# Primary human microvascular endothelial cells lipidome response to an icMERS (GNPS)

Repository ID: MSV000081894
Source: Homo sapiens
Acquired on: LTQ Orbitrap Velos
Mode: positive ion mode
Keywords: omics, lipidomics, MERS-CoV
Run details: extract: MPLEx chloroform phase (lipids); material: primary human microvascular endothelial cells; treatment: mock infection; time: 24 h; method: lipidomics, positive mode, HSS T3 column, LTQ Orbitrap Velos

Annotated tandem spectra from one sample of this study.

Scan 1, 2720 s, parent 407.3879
95.085 : 606 <C7H11+>; 97.101 : 355 <C7H13+>; 109.101 : 974 <C8H13+>; 111.117 : 334 <C8H15+>; 113.060 : 999 <C6H9O2+>; 123.080 : 395 <C8H11O+>; 123.117 : 911 <C9H15+>; 127.075 : 280 <C7H11O2+>;
137.096 : 391 <C9H13O+>; 137.133 : 747 <C10H17+>; 151.148 : 564 <C11H19+>; 155.107 : 450 <C9H15O2+>; 165.164 : 287 <C12H21+>; 389.387 : 294
-> The ion is C27H51O2+.

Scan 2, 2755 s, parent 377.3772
95.085 : 48 <C7H11+>; 97.065 : 36 <C6H9O+>; 97.101 : 67 <C7H13+>; 109.101 : 95 <C8H13+>; 111.117 : 58 <C8H15+>; 121.101 : 57 <C9H13+>; 123.117 : 134 <C9H15+>; 125.096 : 49 <C8H13O+>;
137.133 : 55 <C10H17+>; 149.133 : 62 <C11H17+>; 167.143 : 126 <C11H19O+>; 191.180 : 85 <C14H23+>; 359.368 : 69 <C26H47+>; 377.379 : 999 <precursor>
-> Best ion formula, uncertain: C26H49O+.

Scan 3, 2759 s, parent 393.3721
95.085 : 700 <C7H11+>; 97.101 : 445 <C7H13+>; 109.101 : 904 <C8H13+>; 111.117 : 373 <C8H15+>; 113.060 : 224 <C6H9O2+>; 123.117 : 945 <C9H15+>; 137.133 : 999 <C10H17+>; 151.148 : 493 <C11H19+>;
165.127 : 232 <C11H17O+>; 165.164 : 273 <C12H21+>; 179.143 : 232 <C12H19O+>; 179.180 : 245 <C13H23+>; 183.138 : 421 <C11H19O2+>; 375.362 : 300 <C26H47O+>
-> Best ion formula, uncertain: C26H49O2+.

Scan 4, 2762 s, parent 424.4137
97.101 : 37 <C7H13+>; 102.091 : 40 <C5H12NO+>; 109.101 : 53 <C8H13+>; 123.117 : 50 <C9H15+>; 154.123 : 161 <C9H16NO+>; 158.154 : 37 <C9H20NO+>; 253.252 : 60 <C17H33O+>; 270.314 : 43;
326.306 : 71 <C20H40NO2+>; 368.114 : 68; 382.366 : 53; 396.421 : 62 <C26H54NO+>; 406.405 : 110 <C27H52NO+>; 424.415 : 999 <precursor>
-> Best formula C27H53NO2 as [M+H]+; not identified further.

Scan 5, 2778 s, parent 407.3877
95.085 : 415 <C7H11+>; 97.101 : 274 <C7H13+>; 109.101 : 745 <C8H13+>; 113.060 : 999 <C6H9O2+>; 123.080 : 313 <C8H11O+>; 123.117 : 736 <C9H15+>; 127.075 : 300 <C7H11O2+>; 137.096 : 343 <C9H13O+>;
137.133 : 625 <C10H17+>; 151.148 : 549 <C11H19+>; 155.107 : 353 <C9H15O2+>; 165.164 : 277 <C12H21+>; 389.379 : 253 <C27H49O+>; 407.388 : 393 <precursor>
-> The ion is C27H51O2+.

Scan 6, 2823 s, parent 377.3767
95.085 : 92 <C7H11+>; 97.065 : 67 <C6H9O+>; 97.101 : 106 <C7H13+>; 109.101 : 193 <C8H13+>; 111.117 : 107 <C8H15+>; 121.101 : 97 <C9H13+>; 123.117 : 218 <C9H15+>; 125.096 : 94 <C8H13O+>;
137.133 : 115 <C10H17+>; 149.133 : 120 <C11H17+>; 167.143 : 169 <C11H19O+>; 191.180 : 109 <C14H23+>; 359.368 : 111 <C26H47+>; 377.380 : 999 <precursor>
-> Best ion formula, uncertain: C26H49O+.

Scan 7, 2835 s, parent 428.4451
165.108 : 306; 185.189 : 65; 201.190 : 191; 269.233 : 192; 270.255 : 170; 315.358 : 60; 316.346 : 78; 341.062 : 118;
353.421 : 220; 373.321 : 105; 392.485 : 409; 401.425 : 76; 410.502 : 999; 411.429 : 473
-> Unassigned.

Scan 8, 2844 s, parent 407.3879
95.085 : 487 <C7H11+>; 109.101 : 752 <C8H13+>; 111.117 : 285 <C8H15+>; 113.060 : 999 <C6H9O2+>; 123.080 : 333 <C8H11O+>; 123.117 : 807 <C9H15+>; 127.075 : 307 <C7H11O2+>; 137.096 : 403 <C9H13O+>;
137.133 : 674 <C10H17+>; 151.112 : 282 <C10H15O+>; 151.148 : 597 <C11H19+>; 155.107 : 409 <C9H15O2+>; 165.164 : 312 <C12H21+>; 407.388 : 352 <precursor>
-> The ion is C27H51O2+.

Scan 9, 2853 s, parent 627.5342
91.054 : 600 <C7H7+>; 93.070 : 414 <C7H9+>; 95.085 : 854 <C7H11+>; 105.070 : 473 <C8H9+>; 109.101 : 501 <C8H13+>; 119.085 : 564 <C9H11+>; 121.101 : 277 <C9H13+>; 123.117 : 246 <C9H15+>;
131.086 : 262 <C10H11+>; 133.101 : 404 <C10H13+>; 203.180 : 262 <C15H23+>; 314.342 : 680; 341.305 : 999 <C21H41O3+>; 627.532 : 239 <precursor>
-> Likely formula C41H72O5 ([M+H-H2O]+, ion C41H71O4+). Class: Glycerolipids.

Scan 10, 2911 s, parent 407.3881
95.085 : 503 <C7H11+>; 97.101 : 289 <C7H13+>; 109.101 : 898 <C8H13+>; 111.117 : 297 <C8H15+>; 113.060 : 853 <C6H9O2+>; 123.081 : 314 <C8H11O+>; 123.117 : 999 <C9H15+>; 137.096 : 372 <C9H13O+>;
137.133 : 715 <C10H17+>; 151.148 : 665 <C11H19+>; 155.107 : 381 <C9H15O2+>; 165.164 : 321 <C12H21+>; 389.378 : 297 <C27H49O+>; 407.385 : 720 <precursor>
-> The ion is C27H51O2+.

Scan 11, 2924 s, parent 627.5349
91.054 : 160 <C7H7+>; 93.070 : 191 <C7H9+>; 95.085 : 371 <C7H11+>; 105.070 : 164 <C8H9+>; 107.085 : 122 <C8H11+>; 109.101 : 242 <C8H13+>; 119.085 : 217 <C9H11+>; 121.101 : 143 <C9H13+>;
123.117 : 141 <C9H15+>; 133.101 : 154 <C10H13+>; 135.117 : 110 <C10H15+>; 203.180 : 196 <C15H23+>; 341.305 : 999 <C21H41O3+>; 627.532 : 627 <precursor>
-> Likely formula C41H72O5 ([M+H-H2O]+, ion C41H71O4+). Class: Glycerolipids.

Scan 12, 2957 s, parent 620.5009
104.107 : 999 <C5H14NO+>; 125.000 : 47 <C2H6O4P+>; 184.074 : 258 <C5H15NO4P+>; 313.274 : 21; 620.502 : 457 <precursor>
-> Lipid LPC O-26:1 (C34H70NO6P, [M+H]+); chains and positions are not fixed.

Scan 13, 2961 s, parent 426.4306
97.101 : 25; 114.091 : 66 <C6H12NO+>; 116.107 : 27; 146.081 : 24; 308.332 : 70 <C21H42N+>; 324.362 : 40; 326.379 : 34; 366.374 : 127 <C24H48NO+>;
378.409 : 88 <C26H52N+>; 380.388 : 25; 384.384 : 574 <C24H50NO2+>; 396.420 : 999 <C26H54NO+>; 408.419 : 127 <C27H54NO+>; 426.430 : 341 <precursor>
-> Likely formula C27H55NO2 ([M+H]+, ion C27H56NO2+).
Structure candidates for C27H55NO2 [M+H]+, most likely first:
  2-(docosylamino)-3-methylbutanoic acid, CCCCCCCCCCCCCCCCCCCCCCNC(C(=O)O)C(C)C (0.06)
  none of these (0.94)

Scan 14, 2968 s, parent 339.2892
95.085 : 104 <C7H11+>; 97.101 : 84 <C7H13+>; 107.085 : 32 <C8H11+>; 109.101 : 78 <C8H13+>; 111.117 : 38 <C8H15+>; 121.101 : 95 <C9H13+>; 123.117 : 36 <C9H15+>; 135.117 : 101 <C10H15+>;
149.133 : 58 <C11H17+>; 163.148 : 31 <C12H19+>; 183.081 : 27; 247.242 : 43 <C18H31+>; 265.253 : 50 <C18H33O+>; 339.289 : 999 <precursor>
-> The ion is C21H39O3+.

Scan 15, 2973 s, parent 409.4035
95.085 : 874 <C7H11+>; 97.101 : 679 <C7H13+>; 109.101 : 999 <C8H13+>; 111.117 : 587 <C8H15+>; 121.101 : 364 <C9H13+>; 123.117 : 885 <C9H15+>; 135.117 : 269 <C10H15+>; 137.132 : 412 <C10H17+>;
149.132 : 350 <C11H17+>; 327.229 : 872; 353.095 : 382; 362.342 : 365; 366.409 : 451; 367.227 : 309
-> Likely formula C27H52O2 ([M+H]+, ion C27H53O2+).

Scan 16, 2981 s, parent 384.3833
212.237 : 31 <C14H30N+>; 326.377 : 5 <C22H48N+>; 327.078 : 15; 328.081 : 67; 328.321 : 8 <C20H42NO2+>; 354.373 : 110 <C23H48NO+>; 366.375 : 25; 384.385 : 999 <precursor>
-> The ion is C24H50NO2+.

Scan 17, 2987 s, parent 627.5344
91.054 : 188 <C7H7+>; 93.070 : 144 <C7H9+>; 95.085 : 341 <C7H11+>; 97.101 : 105 <C7H13+>; 105.070 : 147 <C8H9+>; 109.101 : 244 <C8H13+>; 119.085 : 222 <C9H11+>; 121.101 : 126 <C9H13+>;
123.117 : 104 <C9H15+>; 133.101 : 188 <C10H13+>; 203.179 : 170 <C15H23+>; 341.305 : 999 <C21H41O3+>; 376.259 : 101; 627.532 : 537 <precursor>
-> Likely formula C41H72O5 ([M+H-H2O]+, ion C41H71O4+). Class: Glycerolipids.

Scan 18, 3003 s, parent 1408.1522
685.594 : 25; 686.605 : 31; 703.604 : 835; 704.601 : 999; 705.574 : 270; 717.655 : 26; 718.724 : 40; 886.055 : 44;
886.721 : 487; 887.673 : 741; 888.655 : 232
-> No annotation.

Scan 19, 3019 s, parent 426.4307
104.107 : 30; 116.071 : 48 <C5H10NO2+>; 146.081 : 43; 266.280 : 31; 272.296 : 25; 326.382 : 30; 354.375 : 24; 356.381 : 23;
378.409 : 107 <C26H52N+>; 380.385 : 32; 384.384 : 574 <C24H50NO2+>; 396.420 : 861 <C26H54NO+>; 408.420 : 999 <C27H54NO+>; 426.431 : 358 <precursor>
-> Likely formula C27H55NO2 ([M+H]+, ion C27H56NO2+).

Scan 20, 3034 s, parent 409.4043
95.085 : 808 <C7H11+>; 97.101 : 721 <C7H13+>; 109.101 : 903 <C8H13+>; 111.117 : 830 <C8H15+>; 121.101 : 311 <C9H13+>; 123.117 : 999 <C9H15+>; 125.132 : 385 <C9H17+>; 135.117 : 314 <C10H15+>;
137.132 : 473 <C10H17+>; 149.132 : 383 <C11H17+>; 151.148 : 257 <C11H19+>; 163.148 : 336 <C12H19+>; 366.408 : 307; 391.394 : 442 <C27H51O+>
-> Likely formula C27H52O2 ([M+H]+, ion C27H53O2+).

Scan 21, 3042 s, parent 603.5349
93.070 : 214 <C7H9+>; 95.085 : 978 <C7H11+>; 97.101 : 481 <C7H13+>; 107.085 : 248 <C8H11+>; 109.101 : 682 <C8H13+>; 111.117 : 253 <C8H15+>; 121.101 : 666 <C9H13+>; 123.117 : 285 <C9H15+>;
135.117 : 670 <C10H15+>; 149.133 : 346 <C11H17+>; 163.148 : 147 <C12H19+>; 247.242 : 218 <C18H31+>; 265.253 : 519 <C18H33O+>; 603.534 : 999 <precursor>
-> Likely formula C39H72O5 ([M+H-H2O]+, ion C39H71O4+). Class: Glycerolipids.

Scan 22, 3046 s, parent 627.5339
91.054 : 208 <C7H7+>; 93.070 : 194 <C7H9+>; 95.085 : 427 <C7H11+>; 97.101 : 155 <C7H13+>; 105.070 : 199 <C8H9+>; 107.085 : 154 <C8H11+>; 109.101 : 288 <C8H13+>; 119.085 : 286 <C9H11+>;
121.101 : 197 <C9H13+>; 133.101 : 203 <C10H13+>; 203.180 : 205 <C15H23+>; 339.290 : 237 <C21H39O3+>; 341.305 : 999 <C21H41O3+>; 627.533 : 412 <precursor>
-> Likely formula C41H72O5 ([M+H-H2O]+, ion C41H71O4+). Class: Glycerolipids.

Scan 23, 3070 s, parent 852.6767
184.074 : 21; 199.170 : 23; 227.201 : 973 <C14H27O2+>; 255.232 : 332 <C16H31O2+>; 283.263 : 999 <C18H35O2+>; 311.294 : 27
-> Likely formula C46H90O12 ([M+NH4]+, ion C46H94NO12+). Class: Glycerolipids.
Structure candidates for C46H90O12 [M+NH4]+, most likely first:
  CCCCCCCCCCCCCCCC(=O)OCCOCCOCCOCCOCCOCCOCCOCCOCCOC(=O)CCCCCCCCCCC (0.48)
  CCCCCCCCCCCCCC(=O)OCCOCCOCCOCCOCCOCCOCCOCCOCCOC(=O)CCCCCCCCCCCCC (in silico) (0.06)
  none of these (0.46)

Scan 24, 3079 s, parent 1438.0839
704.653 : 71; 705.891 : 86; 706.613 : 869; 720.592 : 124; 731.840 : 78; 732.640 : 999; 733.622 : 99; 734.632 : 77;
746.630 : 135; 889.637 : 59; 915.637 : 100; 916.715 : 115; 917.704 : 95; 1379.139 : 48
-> No annotation.

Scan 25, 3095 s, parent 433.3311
95.085 : 84 <C7H11+>; 97.101 : 56 <C7H13+>; 98.984 : 29; 109.101 : 128 <C8H13+>; 111.117 : 54 <C8H15+>; 121.101 : 62 <C9H13+>; 123.117 : 127 <C9H15+>; 135.081 : 30;
137.133 : 67 <C10H17+>; 139.112 : 42 <C9H15O+>; 149.023 : 999 <C8H5O3+>; 149.133 : 35; 151.149 : 25; 163.148 : 32
-> The ion is C27H45O4+. Class: Benzene and substituted derivatives.

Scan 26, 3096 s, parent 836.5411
91.054 : 89 <C7H7+>; 93.070 : 83 <C7H9+>; 95.085 : 124 <C7H11+>; 105.070 : 74 <C8H9+>; 109.101 : 77 <C8H13+>; 119.085 : 67 <C9H11+>; 131.086 : 95 <C10H11+>; 133.101 : 63 <C10H13+>;
184.073 : 999; 185.077 : 62; 207.998 : 198; 341.305 : 254 <C21H41O3+>; 354.300 : 62 <C21H40NO3+>; 651.534 : 917
-> phosphatidylserine; PS 40:6; C46H78NO10P; [M+H]+.

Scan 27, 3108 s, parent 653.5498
91.054 : 293 <C7H7+>; 93.070 : 219 <C7H9+>; 95.085 : 441 <C7H11+>; 97.101 : 171 <C7H13+>; 105.070 : 214 <C8H9+>; 109.101 : 309 <C8H13+>; 117.070 : 179 <C9H9+>; 119.085 : 242 <C9H11+>;
121.101 : 164 <C9H13+>; 123.117 : 153 <C9H15+>; 131.086 : 311 <C10H11+>; 133.101 : 188 <C10H13+>; 145.101 : 177 <C11H13+>; 653.551 : 999 <precursor>
-> The ion is C43H73O4+. Class: Glycerolipids.

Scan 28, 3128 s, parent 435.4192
95.085 : 476 <C7H11+>; 97.101 : 378 <C7H13+>; 109.101 : 706 <C8H13+>; 111.117 : 384 <C8H15+>; 123.117 : 693 <C9H15+>; 137.133 : 815 <C10H17+>; 141.091 : 269 <C8H13O2+>; 151.148 : 430 <C11H19+>;
165.127 : 248 <C11H17O+>; 165.164 : 353 <C12H21+>; 179.180 : 344 <C13H23+>; 183.138 : 712 <C11H19O2+>; 417.409 : 680 <C29H53O+>; 435.418 : 999 <precursor>
-> The ion is C29H55O2+.

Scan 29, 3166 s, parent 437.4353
95.085 : 156 <C7H11+>; 97.101 : 243 <C7H13+>; 109.101 : 440 <C8H13+>; 111.117 : 220 <C8H15+>; 121.101 : 100 <C9H13+>; 123.117 : 273 <C9H15+>; 125.096 : 201 <C8H13O+>; 125.133 : 113 <C9H17+>;
137.133 : 164 <C10H17+>; 149.133 : 341 <C11H17+>; 151.148 : 203 <C11H19+>; 191.180 : 185 <C14H23+>; 419.424 : 202 <C29H55O+>; 437.434 : 999 <precursor>
-> The ion is C29H57O2+.

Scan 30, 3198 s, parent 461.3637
95.085 : 20; 97.101 : 26; 109.101 : 39; 123.117 : 35; 135.081 : 25; 149.023 : 999 <C8H5O3+>; 167.034 : 30; 179.069 : 43;
207.102 : 153 <C12H15O3+>; 433.332 : 64 <C27H45O4+>; 461.362 : 80 <precursor>
-> The ion is C29H49O4+. Class: Benzene and substituted derivatives.

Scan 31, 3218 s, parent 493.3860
95.085 : 11 <C7H11+>; 97.101 : 17 <C7H13+>; 109.101 : 20 <C8H13+>; 111.117 : 18 <C8H15+>; 123.117 : 23 <C9H15+>; 125.132 : 7; 137.133 : 12 <C10H17+>; 151.148 : 14 <C11H19+>;
165.164 : 7; 269.137 : 14 <C12H22NaO5+>; 381.262 : 192 <C20H38NaO5+>; 437.188 : 57; 475.492 : 7; 493.386 : 999 <precursor>
-> Likely formula C28H54O5 ([M+Na]+, ion C28H54NaO5+).
Structure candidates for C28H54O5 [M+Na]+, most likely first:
  dioctyl 2-(8-hydroxyoctyl)-2-methylpropanedioate, CCCCCCCCOC(=O)C(C)(CCCCCCCCO)C(=O)OCCCCCCCC (0.05)
  2-ethylhexyl 6-[6-(2-ethylhexoxy)-6-oxohexoxy]hexanoate, CCCCC(CC)COC(=O)CCCCCOCCCCCC(=O)OCC(CC)CCCC (0.05)
  none of these (0.90)

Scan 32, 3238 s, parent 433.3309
95.085 : 105 <C7H11+>; 97.101 : 68 <C7H13+>; 109.101 : 135 <C8H13+>; 111.117 : 92 <C8H15+>; 121.101 : 47 <C9H13+>; 123.117 : 130 <C9H15+>; 135.081 : 50 <C9H11O+>; 137.132 : 77 <C10H17+>;
139.039 : 74 <C7H7O3+>; 149.023 : 999 <C8H5O3+>; 149.133 : 47 <C11H17+>; 151.148 : 57 <C11H19+>; 167.071 : 97 <C9H11O3+>; 415.398 : 60
-> The ion is C27H45O4+. Class: Benzene and substituted derivatives.

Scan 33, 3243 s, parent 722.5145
125.000 : 39; 184.073 : 999 <C5H15NO4P+>; 185.077 : 238; 186.078 : 83; 227.201 : 144 <C14H27O2+>; 228.204 : 83; 255.232 : 47 <C16H31O2+>; 256.236 : 32;
266.285 : 21; 283.263 : 118 <C18H35O2+>; 284.267 : 114; 285.269 : 24; 359.259 : 34
-> The ion is C41H73NO7P+. Class: Glycerophospholipids.
